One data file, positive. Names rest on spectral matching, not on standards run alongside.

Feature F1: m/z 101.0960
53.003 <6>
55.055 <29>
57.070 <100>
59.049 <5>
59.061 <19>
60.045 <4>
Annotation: Likely formula C6H12O ([M+H]+, ion C6H13O+). Estimated probability 0.91. Elutes at 1459 s.
Assigned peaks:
m/z 59.049 C3H7O+
m/z 57.070 C4H9+
m/z 55.055 C4H7+
Chance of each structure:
n-Butyl vinyl ether, C=COCCCC as [M+H]+: 0.16
2-Butoxyethanol, CCCCOCCO as [M+H-H2O]+: 0.04
1-ethenoxy-2-methylpropane, C=COCC(C)C as [M+H]+: 0.04
3-methylpentanal, CCC(C)CC=O as [M+H]+: 0.03
3,3-Dimethylbutyraldehyde, CC(C)(C)CC=O as [M+H]+: 0.03
not listed: 0.70

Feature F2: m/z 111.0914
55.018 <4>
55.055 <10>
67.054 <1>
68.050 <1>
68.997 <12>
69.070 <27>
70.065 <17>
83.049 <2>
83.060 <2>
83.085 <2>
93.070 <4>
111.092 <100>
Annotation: Ion formula C6H11N2+; adduct and structure open. Estimated probability 0.97. Elutes at 1443 s.
Assigned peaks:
m/z 111.092 precursor
m/z 83.060 C4H7N2+
m/z 70.065 C4H8N+
m/z 69.070 C5H9+
m/z 68.050 C4H6N+
m/z 67.054 C5H7+
m/z 55.055 C4H7+

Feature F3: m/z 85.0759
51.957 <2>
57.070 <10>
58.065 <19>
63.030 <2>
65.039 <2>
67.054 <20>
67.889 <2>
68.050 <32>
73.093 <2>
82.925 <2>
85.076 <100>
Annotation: Likely formula C4H8N2 ([M+H]+, ion C4H9N2+). Estimated probability 0.94. Elutes at 1445 s.
Assigned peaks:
m/z 85.076 precursor
m/z 68.050 C4H6N+
m/z 58.065 C3H8N+
Chance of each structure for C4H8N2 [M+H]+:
4-aminobutanenitrile, N#CCCCN: 0.11
not listed: 0.89

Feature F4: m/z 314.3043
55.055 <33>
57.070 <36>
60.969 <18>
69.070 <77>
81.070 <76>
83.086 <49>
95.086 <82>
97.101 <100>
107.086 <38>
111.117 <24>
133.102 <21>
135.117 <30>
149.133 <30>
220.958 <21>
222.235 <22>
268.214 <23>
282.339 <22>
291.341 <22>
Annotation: Likely formula C19H36O2 ([M+NH4]+, ion C19H40NO2+). Likely class: Fatty Acyls. Estimated probability 0.78. Elutes at 1446 s.
Assigned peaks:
m/z 149.133 C11H17+
m/z 135.117 C10H15+
m/z 133.102 C10H13+
m/z 111.117 C8H15+
m/z 107.086 C8H11+
m/z 97.101 C7H13+
m/z 95.086 C7H11+
m/z 83.086 C6H11+
m/z 81.070 C6H9+
m/z 69.070 C5H9+
m/z 57.070 C4H9+
m/z 55.055 C4H7+
Chance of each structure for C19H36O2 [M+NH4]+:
heptadec-16-enyl acetate, C=CCCCCCCCCCCCCCCCOC(C)=O: 0.08
Lactobacillic acid, CCCCCCC1CC1CCCCCCCCCC(=O)O: 0.04
not listed: 0.88

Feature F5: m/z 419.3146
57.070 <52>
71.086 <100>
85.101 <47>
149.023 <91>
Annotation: Formula only (level 4): ion C26H43O4+; adduct uncertain. Elutes at 1435 s.
Assigned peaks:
m/z 149.023 C8H5O3+
m/z 85.101 C6H13+
m/z 71.086 C5H11+
m/z 57.070 C4H9+

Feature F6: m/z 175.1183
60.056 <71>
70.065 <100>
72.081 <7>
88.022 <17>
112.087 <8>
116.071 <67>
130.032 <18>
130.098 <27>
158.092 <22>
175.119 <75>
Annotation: Putatively Arginine (C6H14N4O2, [M+H]+): N=C(N)NCCCC(N)C(=O)O. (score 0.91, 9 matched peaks). Elutes at 1448 s.
Assigned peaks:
m/z 175.119 precursor
m/z 158.092 C6H12N3O2+
m/z 130.098 C5H12N3O+
m/z 116.071 C5H10NO2+ (piece *CCCC(N)C(=O)O)
m/z 112.087 C5H10N3+
m/z 72.081 C4H10N+
m/z 70.065 C4H8N+

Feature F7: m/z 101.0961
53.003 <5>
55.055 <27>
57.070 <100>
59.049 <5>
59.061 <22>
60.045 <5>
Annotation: Likely formula C6H12O ([M+H]+, ion C6H13O+). Likely class: Organooxygen compounds. Estimated probability 0.91. Elutes at 1452 s.
Assigned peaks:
m/z 59.049 C3H7O+
m/z 57.070 C4H9+
m/z 55.055 C4H7+
Chance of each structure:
n-Butyl vinyl ether, C=COCCCC as [M+H]+: 0.16
2-Butoxyethanol, CCCCOCCO as [M+H-H2O]+: 0.04
1-ethenoxy-2-methylpropane, C=COCC(C)C as [M+H]+: 0.04
3-methylpentanal, CCC(C)CC=O as [M+H]+: 0.03
3,3-Dimethylbutyraldehyde, CC(C)(C)CC=O as [M+H]+: 0.03
not listed: 0.70

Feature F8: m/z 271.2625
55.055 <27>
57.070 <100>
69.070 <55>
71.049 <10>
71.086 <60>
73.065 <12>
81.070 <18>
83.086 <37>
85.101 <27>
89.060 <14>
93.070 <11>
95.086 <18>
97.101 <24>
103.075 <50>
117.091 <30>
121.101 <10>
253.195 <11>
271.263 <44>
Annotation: Likely formula C17H34O2 ([M+H]+, ion C17H35O2+). Likely class: Fatty Acyls. Estimated probability 0.98. Elutes at 1436 s.
Assigned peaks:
m/z 271.263 precursor
m/z 121.101 C9H13+
m/z 117.091 C6H13O2+
m/z 103.075 C5H11O2+
m/z 97.101 C7H13+
m/z 95.086 C7H11+
m/z 93.070 C7H9+
m/z 85.101 C6H13+
m/z 83.086 C6H11+
m/z 81.070 C6H9+
m/z 73.065 C4H9O+
m/z 71.086 C5H11+
m/z 71.049 C4H7O+
m/z 69.070 C5H9+
m/z 57.070 C4H9+
m/z 55.055 C4H7+
Chance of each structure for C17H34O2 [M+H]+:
Methyl hexadecanoate, CCCCCCCCCCCCCCCC(=O)OC: 0.26
not listed: 0.74

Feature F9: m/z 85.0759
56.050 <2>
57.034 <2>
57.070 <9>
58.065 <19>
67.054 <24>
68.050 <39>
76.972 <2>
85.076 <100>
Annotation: Likely formula C4H8N2 ([M+H]+, ion C4H9N2+). Estimated probability 0.95. Elutes at 1464 s.
Assigned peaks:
m/z 85.076 precursor
m/z 68.050 C4H6N+
m/z 58.065 C3H8N+
m/z 56.050 C3H6N+
Chance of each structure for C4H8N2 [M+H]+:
4-aminobutanenitrile, N#CCCCN: 0.11
not listed: 0.89

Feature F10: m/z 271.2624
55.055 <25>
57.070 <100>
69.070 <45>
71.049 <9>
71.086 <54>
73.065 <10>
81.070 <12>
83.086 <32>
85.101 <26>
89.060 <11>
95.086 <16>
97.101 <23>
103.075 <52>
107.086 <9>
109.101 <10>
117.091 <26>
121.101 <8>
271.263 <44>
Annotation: Likely formula C17H34O2 ([M+H]+, ion C17H35O2+). Likely class: Fatty Acyls. Estimated probability 0.98. Elutes at 1457 s.
Assigned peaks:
m/z 271.263 precursor
m/z 121.101 C9H13+
m/z 117.091 C6H13O2+
m/z 109.101 C8H13+
m/z 107.086 C8H11+
m/z 103.075 C5H11O2+
m/z 97.101 C7H13+
m/z 95.086 C7H11+
m/z 85.101 C6H13+
m/z 83.086 C6H11+
m/z 81.070 C6H9+
m/z 73.065 C4H9O+
m/z 71.086 C5H11+
m/z 71.049 C4H7O+
m/z 69.070 C5H9+
m/z 57.070 C4H9+
m/z 55.055 C4H7+
Chance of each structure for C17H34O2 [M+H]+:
Methyl hexadecanoate, CCCCCCCCCCCCCCCC(=O)OC: 0.26
not listed: 0.74

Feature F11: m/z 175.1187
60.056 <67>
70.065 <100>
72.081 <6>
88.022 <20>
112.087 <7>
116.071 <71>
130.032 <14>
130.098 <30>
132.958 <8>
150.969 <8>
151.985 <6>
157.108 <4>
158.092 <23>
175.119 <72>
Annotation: Neutral formula C6H14N4O2 ([M+H]+); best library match Arginine, SMILES N=C(N)NCCCC(N)C(=O)O. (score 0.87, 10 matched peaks). Elutes at 1457 s.
Assigned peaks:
m/z 175.119 precursor
m/z 158.092 C6H12N3O2+
m/z 157.108 C6H13N4O+
m/z 130.098 C5H12N3O+
m/z 116.071 C5H10NO2+ (piece *CCCC(N)C(=O)O)
m/z 112.087 C5H10N3+
m/z 72.081 C4H10N+
m/z 70.065 C4H8N+

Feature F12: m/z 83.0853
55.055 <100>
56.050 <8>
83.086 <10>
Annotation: Ion formula C6H11+; adduct and structure open. Possibly formed in the source. Estimated probability 0.99. Elutes at 1447 s.
Assigned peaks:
m/z 83.086 precursor
m/z 55.055 C4H7+

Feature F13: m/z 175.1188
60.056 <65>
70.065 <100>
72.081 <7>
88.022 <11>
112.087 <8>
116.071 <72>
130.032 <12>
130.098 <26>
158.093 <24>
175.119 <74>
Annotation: [M+H]+, C6H14N4O2, N=C(N)NCCCC(N)C(=O)O, Arginine [level 2]. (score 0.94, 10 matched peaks). Elutes at 1440 s.
Assigned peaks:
m/z 175.119 precursor
m/z 158.093 C6H12N3O2+
m/z 130.098 C5H12N3O+
m/z 116.071 C5H10NO2+ (piece *CCCC(N)C(=O)O)
m/z 112.087 C5H10N3+
m/z 72.081 C4H10N+
m/z 70.065 C4H8N+

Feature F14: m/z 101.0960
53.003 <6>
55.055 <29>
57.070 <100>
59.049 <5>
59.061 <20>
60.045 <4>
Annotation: Likely formula C6H12O ([M+H]+, ion C6H13O+). Estimated probability 0.91. Elutes at 1445 s.
Assigned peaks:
m/z 59.049 C3H7O+
m/z 57.070 C4H9+
m/z 55.055 C4H7+
Chance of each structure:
n-Butyl vinyl ether, C=COCCCC as [M+H]+: 0.16
2-Butoxyethanol, CCCCOCCO as [M+H-H2O]+: 0.04
1-ethenoxy-2-methylpropane, C=COCC(C)C as [M+H]+: 0.04
3-methylpentanal, CCC(C)CC=O as [M+H]+: 0.03
3,3-Dimethylbutyraldehyde, CC(C)(C)CC=O as [M+H]+: 0.03
not listed: 0.70

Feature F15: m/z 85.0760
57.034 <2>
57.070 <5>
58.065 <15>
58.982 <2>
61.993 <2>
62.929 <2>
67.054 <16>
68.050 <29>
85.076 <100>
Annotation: Likely formula C4H8N2 ([M+H]+, ion C4H9N2+). Estimated probability 0.95. Elutes at 1437 s.
Assigned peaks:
m/z 85.076 precursor
m/z 68.050 C4H6N+
m/z 58.065 C3H8N+
Chance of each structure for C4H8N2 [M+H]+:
4-aminobutanenitrile, N#CCCCN: 0.11
not listed: 0.89

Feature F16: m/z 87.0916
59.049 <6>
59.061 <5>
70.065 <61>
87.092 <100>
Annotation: Likely formula C4H10N2 ([M+H]+, ion C4H11N2+). Estimated probability 0.86. Elutes at 1433 s.
Assigned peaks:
m/z 87.092 precursor
m/z 70.065 C4H8N+
m/z 59.061 C2H7N2+

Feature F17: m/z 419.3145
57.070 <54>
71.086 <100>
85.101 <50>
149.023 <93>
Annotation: Level 4: C26H43O4+. Elutes at 1450 s.
Assigned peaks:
m/z 149.023 C8H5O3+
m/z 85.101 C6H13+
m/z 71.086 C5H11+
m/z 57.070 C4H9+

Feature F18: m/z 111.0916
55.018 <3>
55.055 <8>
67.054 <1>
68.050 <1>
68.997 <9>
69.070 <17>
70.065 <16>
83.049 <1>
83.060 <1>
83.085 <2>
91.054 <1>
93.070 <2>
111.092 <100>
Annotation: Ion formula C6H11N2+; adduct and structure open. Estimated probability 0.97. Elutes at 1435 s.
Assigned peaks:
m/z 111.092 precursor
m/z 83.060 C4H7N2+
m/z 70.065 C4H8N+
m/z 69.070 C5H9+
m/z 68.050 C4H6N+
m/z 67.054 C5H7+
m/z 55.055 C4H7+

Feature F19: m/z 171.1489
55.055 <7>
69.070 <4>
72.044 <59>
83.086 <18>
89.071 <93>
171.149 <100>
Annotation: Likely formula C9H18N2O ([M+H]+, ion C9H19N2O+). Estimated probability 0.92. Elutes at 1445 s.
Assigned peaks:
m/z 171.149 precursor
m/z 89.071 C3H9N2O+
m/z 83.086 C6H11+
m/z 72.044 C3H6NO+
m/z 69.070 C5H9+
m/z 55.055 C4H7+
Chance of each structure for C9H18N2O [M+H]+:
3-Cyclohexyl-1,1-dimethylurea, CN(C)C(=O)NC1CCCCC1: 0.50
not listed: 0.50

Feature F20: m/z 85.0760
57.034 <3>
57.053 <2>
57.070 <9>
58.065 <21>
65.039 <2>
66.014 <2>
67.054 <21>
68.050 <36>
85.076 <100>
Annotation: Likely formula C4H8N2 ([M+H]+, ion C4H9N2+). Estimated probability 0.95. Elutes at 1456 s.
Assigned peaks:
m/z 85.076 precursor
m/z 68.050 C4H6N+
m/z 58.065 C3H8N+
Chance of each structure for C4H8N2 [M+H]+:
4-aminobutanenitrile, N#CCCCN: 0.11
not listed: 0.89

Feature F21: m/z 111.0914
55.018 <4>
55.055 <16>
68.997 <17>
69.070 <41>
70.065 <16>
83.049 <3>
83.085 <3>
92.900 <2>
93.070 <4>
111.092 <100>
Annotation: Ion formula C6H11N2+; adduct and structure open. Estimated probability 0.97. Elutes at 1463 s.
Assigned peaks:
m/z 111.092 precursor
m/z 70.065 C4H8N+
m/z 69.070 C5H9+
m/z 55.055 C4H7+

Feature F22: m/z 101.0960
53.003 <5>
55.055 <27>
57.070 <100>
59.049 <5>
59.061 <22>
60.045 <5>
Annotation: Likely formula C6H12O ([M+H]+, ion C6H13O+). Likely class: Organooxygen compounds. Estimated probability 0.91. Elutes at 1437 s.
Assigned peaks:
m/z 59.049 C3H7O+
m/z 57.070 C4H9+
m/z 55.055 C4H7+
Chance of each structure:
n-Butyl vinyl ether, C=COCCCC as [M+H]+: 0.16
2-Butoxyethanol, CCCCOCCO as [M+H-H2O]+: 0.04
1-ethenoxy-2-methylpropane, C=COCC(C)C as [M+H]+: 0.04
3-methylpentanal, CCC(C)CC=O as [M+H]+: 0.03
3,3-Dimethylbutyraldehyde, CC(C)(C)CC=O as [M+H]+: 0.03
not listed: 0.70

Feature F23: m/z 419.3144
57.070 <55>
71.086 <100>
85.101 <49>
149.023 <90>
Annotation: The ion is best explained as C26H43O4+. Elutes at 1458 s.
Assigned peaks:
m/z 149.023 C8H5O3+
m/z 85.101 C6H13+
m/z 71.086 C5H11+
m/z 57.070 C4H9+

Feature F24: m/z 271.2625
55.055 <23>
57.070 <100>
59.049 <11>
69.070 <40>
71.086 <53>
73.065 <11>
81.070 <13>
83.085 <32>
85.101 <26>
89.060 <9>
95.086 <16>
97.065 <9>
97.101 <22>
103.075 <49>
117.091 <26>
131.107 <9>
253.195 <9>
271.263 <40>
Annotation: Likely formula C17H34O2 ([M+H]+, ion C17H35O2+). Likely class: Fatty Acyls. Estimated probability 0.98. Elutes at 1450 s.
Assigned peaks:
m/z 271.263 precursor
m/z 131.107 C7H15O2+
m/z 117.091 C6H13O2+
m/z 103.075 C5H11O2+
m/z 97.101 C7H13+
m/z 97.065 C6H9O+
m/z 95.086 C7H11+
m/z 85.101 C6H13+
m/z 83.085 C6H11+
m/z 81.070 C6H9+
m/z 73.065 C4H9O+
m/z 71.086 C5H11+
m/z 69.070 C5H9+
m/z 59.049 C3H7O+
m/z 57.070 C4H9+
m/z 55.055 C4H7+
Chance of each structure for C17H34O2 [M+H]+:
Methyl hexadecanoate, CCCCCCCCCCCCCCCC(=O)OC: 0.26
not listed: 0.74

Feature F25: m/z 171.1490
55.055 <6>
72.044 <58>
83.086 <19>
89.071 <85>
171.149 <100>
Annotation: Likely formula C9H18N2O ([M+H]+, ion C9H19N2O+). Estimated probability 0.90. Elutes at 1437 s.
Assigned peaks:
m/z 171.149 precursor
m/z 89.071 C3H9N2O+
m/z 83.086 C6H11+
m/z 72.044 C3H6NO+
m/z 55.055 C4H7+
Chance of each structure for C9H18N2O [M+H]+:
3-Cyclohexyl-1,1-dimethylurea, CN(C)C(=O)NC1CCCCC1: 0.28
not listed: 0.72

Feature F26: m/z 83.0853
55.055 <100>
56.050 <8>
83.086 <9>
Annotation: Ion formula C6H11+; adduct and structure open. Possibly formed in the source. Estimated probability 0.99. Elutes at 1462 s.
Assigned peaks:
m/z 83.086 precursor
m/z 55.055 C4H7+

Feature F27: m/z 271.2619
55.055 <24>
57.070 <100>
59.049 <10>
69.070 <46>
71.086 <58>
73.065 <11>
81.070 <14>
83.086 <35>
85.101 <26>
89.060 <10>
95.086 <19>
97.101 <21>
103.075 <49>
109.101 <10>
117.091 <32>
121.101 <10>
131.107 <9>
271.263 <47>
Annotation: Likely formula C17H34O2 ([M+H]+, ion C17H35O2+). Likely class: Fatty Acyls. Estimated probability 0.98. Elutes at 1443 s.
Assigned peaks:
m/z 271.263 precursor
m/z 131.107 C7H15O2+
m/z 121.101 C9H13+
m/z 117.091 C6H13O2+
m/z 109.101 C8H13+
m/z 103.075 C5H11O2+
m/z 97.101 C7H13+
m/z 95.086 C7H11+
m/z 85.101 C6H13+
m/z 83.086 C6H11+
m/z 81.070 C6H9+
m/z 73.065 C4H9O+
m/z 71.086 C5H11+
m/z 69.070 C5H9+
m/z 59.049 C3H7O+
m/z 57.070 C4H9+
m/z 55.055 C4H7+
Chance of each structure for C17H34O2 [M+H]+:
Methyl hexadecanoate, CCCCCCCCCCCCCCCC(=O)OC: 0.26
not listed: 0.74

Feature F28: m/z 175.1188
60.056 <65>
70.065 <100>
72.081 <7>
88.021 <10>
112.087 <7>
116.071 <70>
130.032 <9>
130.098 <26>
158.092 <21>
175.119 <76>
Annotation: C6H14N4O2, seen as [M+H]+. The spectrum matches Arginine, N=C(N)NCCCC(N)C(=O)O (MSI level 2). Compound class: Organic acids and derivatives / Carboxylic acids and derivatives. Elutes at 1432 s.
Assigned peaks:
m/z 175.119 precursor
m/z 158.092 C6H12N3O2+
m/z 130.098 C5H12N3O+
m/z 116.071 C5H10NO2+ (piece *CCCC(N)C(=O)O)
m/z 112.087 C5H10N3+
m/z 72.081 C4H10N+
m/z 70.065 C4H8N+

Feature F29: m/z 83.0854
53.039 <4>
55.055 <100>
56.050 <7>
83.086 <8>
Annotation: Ion formula C6H11+; adduct and structure open. Possibly formed in the source. Estimated probability 0.99. Elutes at 1455 s.
Assigned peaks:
m/z 83.086 precursor
m/z 55.055 C4H7+
m/z 53.039 C4H5+

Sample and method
Species: Mus musculus
Mass spectrometer: Thermo Exactive Plus Orbitrap
Genotype: wild type
Method: HILIC, positive mode
Treatment: medium control (no LPS, complete medium)
Material: bone marrow-derived macrophages
Time: 9 h
Run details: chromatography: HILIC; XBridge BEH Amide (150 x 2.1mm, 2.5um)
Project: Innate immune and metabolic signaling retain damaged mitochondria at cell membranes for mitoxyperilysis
